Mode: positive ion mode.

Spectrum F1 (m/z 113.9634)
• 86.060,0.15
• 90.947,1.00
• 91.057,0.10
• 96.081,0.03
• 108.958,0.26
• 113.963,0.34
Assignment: Unknown. RT = 0.8 min

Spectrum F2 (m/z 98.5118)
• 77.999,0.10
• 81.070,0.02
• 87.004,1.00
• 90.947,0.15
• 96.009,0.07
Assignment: No confident match or formula. RT = 0.8 min

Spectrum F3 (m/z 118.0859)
• 75.044,0.17 (C3H7O2+ (loss of C2H5N))
• 76.076,0.03 (C3H10NO+ (loss of C2H2O))
• 83.049,0.01 (C5H7O+ (loss of H2O + NH3))
• 86.024,0.02
• 100.039,0.01
• 100.075,0.04 (C5H10NO+ (loss of H2O))
• 101.059,0.13 (C5H9O2+ (loss of NH3))
• 118.086,1.00 (precursor)
Assignment: Composition C5H12NO2+; not identified further. RT = 0.4 min

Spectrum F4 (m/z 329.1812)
• 84.044,0.13 (C4H6NO+)
• 86.096,0.51 (C5H12N+)
• 87.055,0.10 (C3H7N2O+)
• 88.039,0.03
• 105.066,1.00 (C3H9N2O2+)
• 129.066,0.05 (C5H9N2O2+)
• 141.066,0.05 (C6H9N2O2+ (loss of C8H16N2O3))
• 175.123,0.05 (C11H15N2+ (loss of C3H10N2O5))
• 197.128,0.55 (C10H17N2O2+ (loss of C4H8N2O3))
• 200.139,0.04
• 225.123,0.17 (C11H17N2O3+ (loss of C3H8N2O2))
• 284.159,0.04
• 311.170,0.14 (C14H23N4O4+ (loss of H2O))
• 312.154,0.16 (C14H22N3O5+ (loss of NH3))
Assignment: C14H25N4O5+; most likely C14H24N4O5 as [M+H]+. No structure assigned. RT = 1.1 min.
Possible structures for C14H24N4O5 [M+H]+ (probability): CC(C)CC(NC(=O)C1CCC(=O)N1)C(=O)NC(CO)C(N)=O (in silico) (0.19); not listed (0.81)

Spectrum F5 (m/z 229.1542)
• 84.044,0.05 (C4H6NO+ (loss of C7H15NO2))
• 86.096,0.32 (C5H12N+ (loss of C6H9NO3))
• 112.076,0.02
• 116.070,0.60 (C5H10NO2+ (loss of C6H11NO))
• 129.102,0.05 (C6H13N2O+ (loss of C5H8O2))
• 130.106,0.05
• 132.102,0.02
• 138.091,0.02
• 172.952,0.05
• 183.112,0.16 (C9H15N2O2+ (loss of C2H6O))
• 183.148,0.08 (C10H19N2O+ (loss of CH2O2))
• 211.107,0.06
• 212.111,0.04
• 229.154,1.00 (precursor)
Assignment: C11H21N2O3+; most likely C11H20N2O3 as [M+H]+. No structure assigned. Likely class: Carboxylic acids and derivatives. RT = 0.7 min.
Possible structures for C11H20N2O3 [M+H]+ (probability): Leucylproline, CC(C)CC(N)C(=O)N1CCCC1C(=O)O (0.05); Pro-ile, CCC(C)C(NC(=O)C1CCCN1)C(=O)O (0.04); H-Ile-Pro-OH, CCC(C)C(N)C(=O)N1CCCC1C(=O)O (0.04); not listed (0.87)

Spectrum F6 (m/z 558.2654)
• 112.087,0.06 (C5H10N3+)
• 115.086,0.06 (C5H11N2O+)
• 136.075,0.56 (C8H10NO+)
• 138.066,0.05 (C6H8N3O+)
• 140.081,0.10 (C6H10N3O+)
• 152.082,0.05 (C7H10N3O+)
• 155.081,0.09 (C7H11N2O2+)
• 172.108,0.05 (C7H14N3O2+)
• 197.103,0.46 (C8H13N4O2+)
• 214.129,0.17 (C8H16N5O2+)
• 232.140,0.14 (C8H18N5O3+)
• 345.144,0.07 (C18H21N2O5+)
• 395.203,0.16 (C17H27N6O5+ (loss of C9H9NO2))
• 558.266,1.00 (precursor)
Assignment: C26H36N7O7+; most likely C26H35N7O7 as [M+H]+. No structure assigned. Likely class: Polypeptides. RT = 0.9 min.
Possible structures for C26H35N7O7 [M+H]+ (probability): N=C(N)NCCCC(NC(=O)CN)C(=O)NC(Cc1ccc(O)cc1)C(=O)NC(Cc1ccc(O)cc1)C(=O)O (in silico) (0.13); not listed (0.87)

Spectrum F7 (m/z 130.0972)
• 84.044,1.00 (C4H6NO+ (loss of CH6N2))
• 84.081,0.11
• 87.019,0.06
• 88.075,0.05 (C4H10NO+ (loss of CH2N2))
• 98.071,0.17 (C4H8N3+ (loss of CH4O))
• 112.087,0.45 (C5H10N3+ (loss of H2O))
• 112.112,0.02
• 130.097,0.26 (precursor)
Assignment: Composition C5H12N3O+; not identified further. May be an in-source fragment. RT = 0.4 min

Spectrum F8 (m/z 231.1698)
• 84.044,0.11 (C4H6NO+ (loss of C7H17NO2))
• 84.960,0.13
• 86.060,0.10 (C4H8NO+ (loss of C7H15NO2))
• 86.096,1.00 (C5H12N+ (loss of C6H11NO3))
• 100.075,0.03
• 116.070,0.05 (C5H10NO2+ (loss of C6H13NO))
• 118.086,0.07 (C5H12NO2+ (loss of C6H11NO))
• 120.080,0.09 (C8H10N+ (loss of C3H13NO3))
• 132.102,0.88 (C6H14NO2+ (loss of C5H9NO))
• 185.164,0.23 (C10H21N2O+ (loss of CH2O2))
• 192.910,0.17
• 210.921,0.13
• 213.159,0.03
• 231.170,0.75 (precursor)
Assignment: C11H23N2O3+; most likely C11H22N2O3 as [M+H]+. No structure assigned. Likely class: Carboxylic acids and derivatives. RT = 1.1 min.
Possible structures for C11H22N2O3 [M+H]+ (probability): Valylleucine, CC(C)CC(NC(=O)C(N)C(C)C)C(=O)O (0.06); ValylIsoleucine, CCC(C)C(NC(=O)C(N)C(C)C)C(=O)O (0.06); not listed (0.88)

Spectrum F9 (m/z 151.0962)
• 87.044,1.00 (C4H7O2+ (loss of C2H8O2))
• 89.060,0.75 (C4H9O2+ (loss of C2H6O2))
• 94.029,0.02
• 100.024,0.03
• 105.037,0.03
• 107.070,0.03
• 107.085,0.02
• 119.016,0.07
• 128.019,0.05
• 133.032,0.10
• 133.086,0.02
• 151.096,0.03 (precursor)
Assignment: Composition C6H15O4+; not identified further. Likely class: Organooxygen compounds. RT = 0.4 min

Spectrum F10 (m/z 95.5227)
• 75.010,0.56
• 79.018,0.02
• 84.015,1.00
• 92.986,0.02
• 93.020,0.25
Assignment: No confident match or formula. RT = 0.4 min

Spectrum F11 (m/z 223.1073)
• 99.044,0.03
• 120.081,1.00 (C8H10N+ phenylalanine immonium)
• 166.086,0.57 (C9H12NO2+ (loss of C2H3NO))
• 177.102,0.21 (C10H13N2O+ (loss of CH2O2))
• 186.090,0.03
• 223.107,0.04 (precursor)
Assignment: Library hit: Glycyl-L-phenylalanine; C11H14N2O3; [M+H]+; c1ccccc1CC(NC(=O)CN)C(=O)O. Compound class: Organic acids and derivatives > Carboxylic acids and derivatives. RT = 0.8 min

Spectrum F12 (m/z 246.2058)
• 84.081,0.02 (C5H10N+ (loss of C8H18O3))
• 85.065,0.02 (C5H9O+ (loss of C8H19NO2))
• 86.096,0.02 (C5H12N+ (loss of C8H16O3))
• 102.091,0.25 (C5H12NO+ (loss of C8H16O2))
• 106.086,0.13 (C4H12NO2+ (loss of C9H16O))
• 123.116,0.03 (C9H15+ (loss of C4H13NO3))
• 125.071,0.02
• 126.074,0.03
• 129.091,0.01 (C7H13O2+ (loss of C6H15NO))
• 146.117,0.26 (C7H16NO2+ (loss of C6H12O))
• 181.097,0.05
• 182.100,0.25
• 228.087,0.01
• 246.206,1.00 (precursor)
Assignment: Composition C13H28NO3+; not identified further. RT = 0.4 min.
Possible structures for C13H27NO3 [M+H]+ (probability): CC1(C)CC(O)CC(C)(C)N1CCOCCO (in silico) (0.20); CC1(C)CC(OCCO)CC(C)(C)N1CCO (0.07); not listed (0.73)

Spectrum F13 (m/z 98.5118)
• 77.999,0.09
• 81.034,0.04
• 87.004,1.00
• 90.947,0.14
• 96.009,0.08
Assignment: Unassigned. RT = 0.6 min

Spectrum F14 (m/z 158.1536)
• 84.081,0.83 (C5H10N+ (loss of C4H10O))
• 84.960,0.02
• 85.065,0.02
• 94.026,0.05
• 98.096,0.02
• 102.091,0.04 (C5H12NO+ (loss of C4H8))
• 112.087,0.03
• 123.116,0.06 (C9H15+ (loss of H2O + NH3))
• 158.153,1.00 (precursor)
Assignment: C9H20NO+; most likely C9H19NO as [M+H]+. No structure assigned. RT = 0.3 min

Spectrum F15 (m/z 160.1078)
• 86.060,0.06 (C4H8NO+ (loss of C2H6N2O))
• 86.096,0.13 (C5H12N+ (loss of CH2N2O2))
• 90.948,0.04
• 100.076,0.34 (C5H10NO+ (loss of CH4N2O))
• 101.060,1.00 (C5H9O2+ (loss of CH5N3))
• 113.963,0.14
• 114.091,0.02
• 118.086,0.09 (C5H12NO2+ (loss of CH2N2))
• 128.081,0.05 (C5H10N3O+ (loss of CH4O))
• 131.974,0.06
• 143.025,0.02
• 143.081,0.02
• 160.108,0.54 (precursor)
Assignment: C6H14N3O2+; most likely C6H13N3O2 as [M+H]+. No structure assigned. Likely class: Carboxylic acids and derivatives. RT = 0.5 min.
Possible structures for C6H13N3O2 [M+H]+ (probability): Guanidinobutyric acid methyl ester, COC(=O)CCCNC(=N)N (0.38); delta-guanidinovaleric acid, N=C(N)NCCCCC(=O)O (0.07); not listed (0.55)

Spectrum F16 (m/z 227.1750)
• 83.085,0.04 (C6H11+ (loss of C6H12N2O2))
• 100.112,1.00 (C6H14N+ (loss of C6H9NO2))
• 209.164,0.33 (C12H21N2O+ (loss of H2O))
• 227.175,0.44 (precursor)
Assignment: Composition C12H23N2O2+; not identified further. RT = 1.3 min

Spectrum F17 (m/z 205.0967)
• 118.065,0.08 (C8H8N+ (loss of C3H5NO2))
• 132.080,0.04 (C9H10N+ (loss of C2H3NO2))
• 144.080,0.12 (C10H10N+ (loss of CH3NO2))
• 146.060,0.73 (C9H8NO+ (loss of C2H5NO))
• 159.091,0.08 (C10H11N2+ (loss of CH2O2))
• 170.060,0.04 (C11H8NO+ (loss of H2O + NH3))
• 188.070,1.00 (C11H10NO2+ (loss of NH3))
• 205.096,0.02 (precursor)
Assignment: Neutral formula C11H12N2O2 ([M+H]+); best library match Tryptophan, SMILES NC(Cc1c[nH]c2ccccc12)C(=O)O. The isomer O=C(O)CNCc1c[nH]c2ccccc12 fits about as well. Class: Organoheterocyclic compounds > Indoles and derivatives. RT = 0.9 min

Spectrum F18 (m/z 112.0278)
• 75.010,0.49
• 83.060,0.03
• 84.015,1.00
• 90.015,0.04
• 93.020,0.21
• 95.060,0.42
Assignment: Unassigned. RT = 0.3 min

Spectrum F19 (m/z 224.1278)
• 93.070,0.03
• 104.070,0.07 (C4H10NO2+ (loss of C8H8O))
• 121.064,1.00 (C8H9O+ (loss of C4H9NO2))
• 150.091,0.13 (C9H12NO+ (loss of C3H6O2))
• 155.974,0.02
• 165.054,0.07 (C9H9O3+ (loss of C3H9N))
• 178.072,0.03
• 224.127,0.21 (precursor)
Assignment: Composition C12H18NO3+; not identified further. RT = 0.7 min

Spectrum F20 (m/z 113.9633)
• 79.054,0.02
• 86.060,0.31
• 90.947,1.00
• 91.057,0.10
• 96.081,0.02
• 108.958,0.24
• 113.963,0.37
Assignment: Unassigned. RT = 0.7 min

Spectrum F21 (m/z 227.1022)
• 84.044,0.61 (C4H6NO+ (loss of C6H9NO3))
• 112.087,0.11
• 116.070,1.00 (C5H10NO2+ (loss of C5H5NO2))
• 125.071,0.04
• 181.097,0.59 (C9H13N2O2+ (loss of CH2O2))
• 209.092,0.63 (C10H13N2O3+ (loss of H2O))
• 216.993,0.02
• 227.102,0.39 (precursor)
Assignment: Level 3: C10H14N2O4 | [M+H]+ | PyroGlu-Pro or isomer | O=C1CCC(C(=O)N2CCCC2C(=O)O)N1. Belongs to Organic acids and derivatives / Carboxylic acids and derivatives. RT = 0.5 min

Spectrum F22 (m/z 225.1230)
• 84.044,0.56 (C4H6NO+ (loss of C7H11NO2))
• 86.096,1.00 (C5H12N+ (loss of C6H5NO3))
• 113.071,0.02
• 129.066,0.11 (C5H9N2O2+ (loss of C6H8O))
• 141.066,0.09 (C6H9N2O2+ (loss of C5H8O))
• 152.107,0.02
• 197.128,0.41 (C10H17N2O2+ (loss of CO))
• 225.123,0.07 (precursor)
Assignment: Composition C11H17N2O3+; not identified further. Likely class: Carboxylic acids and derivatives. RT = 1.3 min.
Possible structures (probability): Pyroglutamylleucine, CC(C)CC(NC(=O)C1CCC(=O)N1)C(=O)O as [M+H-H2O]+ (0.14); CC(C)CC1NC(=O)C(CCC(=O)O)NC1=O as [M+H-H2O]+ (0.13); CC(C)CC1NC(=O)C2CC(=O)CN2C1=O as [M+H]+ (in silico) (0.03); not listed (0.70)

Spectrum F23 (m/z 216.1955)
• 76.076,0.17 (C3H10NO+ (loss of C9H16O))
• 84.081,0.02 (C5H10N+ (loss of C7H16O2))
• 85.065,0.02 (C5H9O+ (loss of C7H17NO))
• 86.096,0.03 (C5H12N+ (loss of C7H14O2))
• 102.091,0.02 (C5H12NO+ (loss of C7H14O))
• 116.070,0.03 (C5H10NO2+ (loss of C7H16))
• 116.107,0.46 (C6H14NO+ (loss of C6H12O))
• 117.074,0.02
• 123.117,0.02 (C9H15+ (loss of C3H11NO2))
• 156.102,0.03
• 160.133,0.01
• 170.081,0.01
• 198.076,0.03
• 216.196,1.00 (precursor)
Assignment: C12H26NO2+; most likely C12H25NO2 as [M+H]+. No structure assigned. RT = 0.5 min.
Possible structures for C12H25NO2 [M+H]+ (probability): 1-(2-hydroxypropyl)-2,2,6,6-tetramethylpiperidin-4-ol, CC(O)CN1C(C)(C)CC(O)CC1(C)C (0.09); 1-(2-methoxyethyl)-2,2,6,6-tetramethylpiperidin-4-ol, COCCN1C(C)(C)CC(O)CC1(C)C (0.07); 1-(3-hydroxypropyl)-2,2,6,6-tetramethylpiperidin-4-ol, CC1(C)CC(O)CC(C)(C)N1CCCO (in silico) (0.05); not listed (0.79)

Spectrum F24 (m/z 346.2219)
• 81.070,0.06 (C6H9+)
• 84.081,0.05 (C5H10N+)
• 102.091,1.00 (C5H12NO+)
• 123.117,0.19 (C9H15+)
• 128.107,0.04 (C7H14NO+)
• 145.049,0.06 (C6H9O4+)
• 184.169,0.03
• 189.075,0.02
• 206.102,0.02
• 246.133,0.11 (C11H20NO5+ (loss of C6H12O))
• 346.222,0.71 (precursor)
Assignment: Composition C17H32NO6+; not identified further. RT = 0.6 min

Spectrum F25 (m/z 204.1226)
• 84.081,0.23 (C5H10N+ (loss of C4H8O4))
• 86.096,0.03
• 87.100,0.03
• 88.076,0.03
• 102.091,0.08 (C5H12NO+ (loss of C4H6O3))
• 112.075,0.08 (C6H10NO+ (loss of C3H8O3))
• 112.087,0.04
• 126.055,0.06 (C6H8NO2+ (loss of C3H10O2))
• 126.091,0.10 (C7H12NO+ (loss of C2H6O3))
• 130.086,0.87 (C6H12NO2+ (loss of C3H6O2))
• 138.055,0.06 (C7H8NO2+ (loss of C2H10O2))
• 144.065,0.06 (C6H10NO3+ (loss of C3H8O))
• 158.117,1.00 (C8H16NO2+ (loss of CH2O2))
• 204.123,0.37 (precursor)
Assignment: Composition C9H18NO4+; not identified further. Likely class: Carboxylic acids and derivatives. RT = 0.4 min

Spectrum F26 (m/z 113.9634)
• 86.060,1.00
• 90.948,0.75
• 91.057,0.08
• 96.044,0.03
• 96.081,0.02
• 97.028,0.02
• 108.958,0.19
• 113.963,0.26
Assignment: No confident match or formula. RT = 0.6 min

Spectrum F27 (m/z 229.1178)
• 84.044,0.25 (C4H6NO+ (loss of C6H11NO3))
• 86.096,0.48 (C5H12N+ (loss of C5H5NO4))
• 98.060,0.02
• 116.070,1.00 (C5H10NO2+ (loss of C5H7NO2))
• 118.086,0.21 (C5H12NO2+ (loss of C5H5NO2))
• 138.091,0.03
• 155.117,0.03
• 183.112,0.38 (C9H15N2O2+ (loss of CH2O2))
• 229.119,0.04 (precursor)
Assignment: C10H17N2O4+; most likely C10H16N2O4 as [M+H]+. No structure assigned. Likely class: Carboxylic acids and derivatives. RT = 0.9 min.
Possible structures for C10H16N2O4 [M+H]+ (probability): Pyroglutamylvaline, CC(C)C(NC(=O)C1CCC(=O)N1)C(=O)O (0.24); Hydroxyprolyl-Proline, O=C(O)C1CCCN1C(=O)C1CC(O)CN1 (0.03); CC(C)C(N)C(=O)N1C(=O)CCC1C(=O)O (0.03); not listed (0.70)

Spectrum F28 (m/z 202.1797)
• 84.081,0.01 (C5H10N+ (loss of C6H14O2))
• 85.065,0.02 (C5H9O+ (loss of C6H15NO))
• 86.096,0.01
• 100.075,0.02
• 102.091,0.39 (C5H12NO+ (loss of C6H12O))
• 123.117,0.02 (C9H15+ (loss of C2H9NO2))
• 128.070,0.08
• 131.118,0.01
• 140.143,0.01
• 146.117,0.01 (C7H16NO2+ (loss of C4H8))
• 156.102,0.04
• 202.180,1.00 (precursor)
Assignment: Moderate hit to 4-Hydroxy-1-(2-hydroxyethyl)-2,2,6,6-tetramethylpiperidine, CC1(C)CC(O)CC(C)(C)N1CCO; C11H23NO2 as [M+H]+. The formula is firmer than the structure. RT = 0.5 min

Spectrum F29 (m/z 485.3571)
• 81.070,0.02
• 84.081,0.08 (C5H10N+)
• 102.091,0.75 (C5H12NO+)
• 123.116,0.06 (C9H15+)
• 128.107,0.06 (C7H14NO+)
• 162.076,0.03
• 184.169,0.50 (C11H22NO+)
• 202.107,0.09 (C9H16NO4+)
• 302.195,0.11 (C15H28NO5+ (loss of C11H21NO))
• 324.216,0.02
• 345.236,0.02
• 385.269,0.09 (C20H37N2O5+ (loss of C6H12O))
• 485.357,1.00 (precursor)
Assignment: C26H49N2O6+; most likely C26H48N2O6 as [M+H]+. No structure assigned. Likely class: Piperidines. RT = 0.9 min.
Possible structures for C26H48N2O6 [M+H]+ (probability): CC1(C)CC(OC(=O)CCC(=O)OC2CC(C)(C)N(CCO)C(C)(C)C2)CC(C)(C)N1CCO (0.49); CCON1C(C)(C)CC(OC(=O)CCC(=O)OC2CC(C)(C)N(OCC)C(C)(C)C2)CC1(C)C (0.05); not listed (0.46)

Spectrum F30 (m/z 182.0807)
• 91.054,0.07 (C7H7+ (loss of C2H5NO3))
• 95.049,0.03 (C6H7O+ (loss of C3H5NO2))
• 119.049,0.22 (C8H7O+ (loss of CH5NO2))
• 123.044,0.37 (C7H7O2+ (loss of C2H5NO))
• 136.075,1.00 (C8H10NO+ (loss of CH2O2))
• 147.044,0.20 (C9H7O2+ (loss of H2O + NH3))
• 165.054,0.44 (C9H9O3+ (loss of NH3))
• 182.080,0.12 (precursor)
Assignment: [M+H]+ of Tyrosine (C9H11NO3); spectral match. NC(Cc1ccc(O)cc1)C(=O)O. (Organic acids and derivatives / Carboxylic acids and derivatives). RT = 0.4 min

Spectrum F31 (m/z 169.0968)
• 96.081,0.02 (C6H10N+ (loss of C2H3NO2))
• 98.060,0.08 (C5H8NO+ (loss of C3H5NO))
• 110.060,0.02 (C6H8NO+ (loss of C2H5NO))
• 123.055,0.02 (C6H7N2O+ (loss of C2H6O))
• 123.091,0.05 (C7H11N2+ (loss of CH2O2))
• 124.075,0.05 (C7H10NO+ (loss of CH3NO))
• 126.030,0.02
• 127.086,0.02 (C6H11N2O+ (loss of C2H2O))
• 141.040,0.03
• 141.102,0.06 (C7H13N2O+ (loss of CO))
• 151.086,0.10 (C8H11N2O+ (loss of H2O))
• 152.070,0.03 (C8H10NO2+ (loss of NH3))
• 152.108,0.02
• 169.097,1.00 (precursor)
Assignment: Composition C8H13N2O2+; not identified further. RT = 0.5 min

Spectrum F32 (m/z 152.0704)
• 106.065,0.03
• 107.049,0.16 (C7H7O+ (loss of CH3NO))
• 110.060,0.80 (C6H8NO+ (loss of C2H2O))
• 111.044,0.03 (C6H7O2+ (loss of C2H3N))
• 134.060,0.09 (C8H8NO+ (loss of H2O))
• 152.070,1.00 (precursor)
Assignment: Composition C8H10NO2+; not identified further. RT = 0.6 min

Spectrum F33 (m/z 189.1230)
• 75.055,0.06 (C2H7N2O+ (loss of C6H10O2))
• 86.060,0.04 (C4H8NO+ (loss of C4H9NO2))
• 86.096,1.00 (C5H12N+ (loss of C3H5NO3))
• 99.044,0.02
• 132.102,0.64 (C6H14NO2+ (loss of C2H3NO))
• 143.118,0.54 (C7H15N2O+ (loss of CH2O2))
• 189.122,0.03 (precursor)
Assignment: C8H17N2O3+; most likely C8H16N2O3 as [M+H]+. No structure assigned. Likely class: Carboxylic acids and derivatives. RT = 0.6 min.
Possible structures for C8H16N2O3 [M+H]+ (probability): Gly-Ile, CCC(C)C(NC(=O)CN)C(=O)O (0.16); Gly-Leu, CC(C)CC(NC(=O)CN)C(=O)O (0.12); not listed (0.72)

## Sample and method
Organism: Homo sapiens
Instrument: Q Exactive
Extract: methanol-water (1:1)
Clinical group: no disease reported
Material: tooth powder
Method: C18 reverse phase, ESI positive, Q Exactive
Dataset: phase2 1000 teeth
Keywords: Teeth, Stains
